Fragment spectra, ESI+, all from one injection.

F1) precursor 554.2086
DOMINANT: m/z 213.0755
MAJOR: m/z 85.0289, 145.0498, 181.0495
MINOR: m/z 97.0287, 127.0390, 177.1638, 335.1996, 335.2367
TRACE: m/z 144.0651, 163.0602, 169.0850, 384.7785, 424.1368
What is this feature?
Ion C22H36NO15+, likely [M+NH4]+ of C22H32O15; structure open. Likely class: Tannins. (p = 0.98). Elutes at 3.8 min.
Assigned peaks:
- 213.0755 C10H13O5+
- 181.0495 C9H9O4+
- 177.1638 C13H21+
- 145.0498 C6H9O4+
- 127.0390 C6H7O3+
- 97.0287 C5H5O2+
- 85.0289 C4H5O2+

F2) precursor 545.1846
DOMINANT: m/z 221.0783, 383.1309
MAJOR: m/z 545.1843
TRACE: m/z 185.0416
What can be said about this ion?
Ion C22H34NaO14+, likely [M+Na]+ of C22H34O14; structure open. (p = 1.00). Elutes at 3.9 min.
Assigned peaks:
- 545.1843 C22H34NaO14+ precursor
- 383.1309 C16H24NaO9+
- 221.0783 C10H14NaO4+
Ranked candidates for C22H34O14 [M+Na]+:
- CC1CCC2C(C(=O)OC3OC(CO)C(O)C(O)C3O)=COC(OC3OC(CO)C(O)C(O)C3O)C12, p=10%
- other, p=90%

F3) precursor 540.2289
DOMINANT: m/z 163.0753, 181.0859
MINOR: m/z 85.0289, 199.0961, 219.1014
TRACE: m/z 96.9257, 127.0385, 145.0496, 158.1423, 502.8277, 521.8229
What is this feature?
Ion formula probably C22H38NO14+. Another ion of the same compound would help confirm this. (p = 0.66). Elutes at 3.9 min.
Assigned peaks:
- 219.1014 C13H15O3+
- 199.0961 C10H15O4+
- 181.0859 C10H13O3+
- 163.0753 C10H11O2+
- 85.0289 C4H5O2+

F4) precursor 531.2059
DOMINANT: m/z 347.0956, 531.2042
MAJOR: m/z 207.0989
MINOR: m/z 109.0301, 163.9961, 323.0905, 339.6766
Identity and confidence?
Ion C22H36NaO13+, likely [M+Na]+ of C22H36O13; structure open. (p = 0.99). Elutes at 4.0 min.
Assigned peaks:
- 531.2042 C22H36NaO13+ precursor
- 347.0956 C12H20NaO10+
- 207.0989 C10H16NaO3+

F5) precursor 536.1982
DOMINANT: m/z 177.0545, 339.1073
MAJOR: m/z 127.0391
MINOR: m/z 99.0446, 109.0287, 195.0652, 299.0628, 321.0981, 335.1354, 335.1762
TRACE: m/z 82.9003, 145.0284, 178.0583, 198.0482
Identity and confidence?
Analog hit: Fructofuranosyl 6-O-(4-hydroxybenzoyl)-alpha-D-glucopyranoside | O=C(OCC1OC(OC2(CO)OC(CO)C(O)C2O)C(O)C(O)C1O)c1ccc(O)cc1 | [M+NH4]+ | delta +56.0262 | +C3H4O. That gives C22H30O14 ([M+NH4]+). The scaffold is a hypothesis. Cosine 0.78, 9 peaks. Elutes at 4.1 min.
Assigned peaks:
- 339.1073 C16H19O8+
- 195.0652 C10H11O4+
- 177.0545 C10H9O3+
- 127.0391 C6H7O3+
- 109.0287 C6H5O2+
- 99.0446 C5H7O2+

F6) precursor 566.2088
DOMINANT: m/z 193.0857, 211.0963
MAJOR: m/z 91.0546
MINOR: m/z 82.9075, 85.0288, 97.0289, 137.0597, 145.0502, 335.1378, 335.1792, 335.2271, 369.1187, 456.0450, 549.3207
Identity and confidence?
Ion C23H36NO15+, likely [M+NH4]+ of C23H32O15; structure open. (p = 0.97). Elutes at 4.1 min.
Assigned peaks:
- 369.1187 C17H21O9+
- 211.0963 C11H15O4+
- 193.0857 C11H13O3+
- 145.0502 C6H9O4+
- 137.0597 C8H9O2+
- 97.0289 C5H5O2+
- 91.0546 C7H7+
- 85.0288 C4H5O2+

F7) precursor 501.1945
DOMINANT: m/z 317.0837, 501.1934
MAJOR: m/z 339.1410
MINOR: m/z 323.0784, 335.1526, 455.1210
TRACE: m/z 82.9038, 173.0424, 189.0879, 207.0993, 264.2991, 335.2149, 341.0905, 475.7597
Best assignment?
Ion C21H34NaO12+, likely [M+Na]+ of C21H34O12; structure open. (p = 0.93). Elutes at 4.2 min.
Assigned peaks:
- 501.1934 C21H34NaO12+ precursor
- 339.1410 C15H24NaO7+
- 317.0837 C11H18NaO9+
- 207.0993 C10H16NaO3+
- 189.0879 C10H14NaO2+
- 173.0424 C5H10NaO5+
Ranked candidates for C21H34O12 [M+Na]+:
- CC(C)(O)C1CC=C(C(=O)OC2OC(COC3OCC(O)C(O)C3O)C(O)C(O)C2O)CC1, p=23%
- CC(C)(O)C1CC=C(C(=O)OC2OC(COC3OCC(O)(CO)C3O)C(O)C(O)C2O)CC1 (in silico), p=6%
- other, p=71%

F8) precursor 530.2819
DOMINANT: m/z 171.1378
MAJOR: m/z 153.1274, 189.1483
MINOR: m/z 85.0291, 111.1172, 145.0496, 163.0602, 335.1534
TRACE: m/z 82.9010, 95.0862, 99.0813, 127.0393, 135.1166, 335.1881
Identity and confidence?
Ion C22H44NO13+, likely [M+NH4]+ of C22H40O13; structure open. (p = 0.98). Elutes at 4.2 min.
Assigned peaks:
- 189.1483 C10H21O3+
- 171.1378 C10H19O2+
- 163.0602 C6H11O5+
- 153.1274 C10H17O+
- 145.0496 C6H9O4+
- 111.1172 C8H15+
- 85.0291 C4H5O2+

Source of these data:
Species: Rumex scutatus
Instrument: Orbitrap Fusion
Study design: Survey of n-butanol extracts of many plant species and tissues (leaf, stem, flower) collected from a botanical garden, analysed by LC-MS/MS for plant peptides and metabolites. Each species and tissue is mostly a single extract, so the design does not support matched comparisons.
Material: flower
Setting: botanical garden, adult live plants
Dataset: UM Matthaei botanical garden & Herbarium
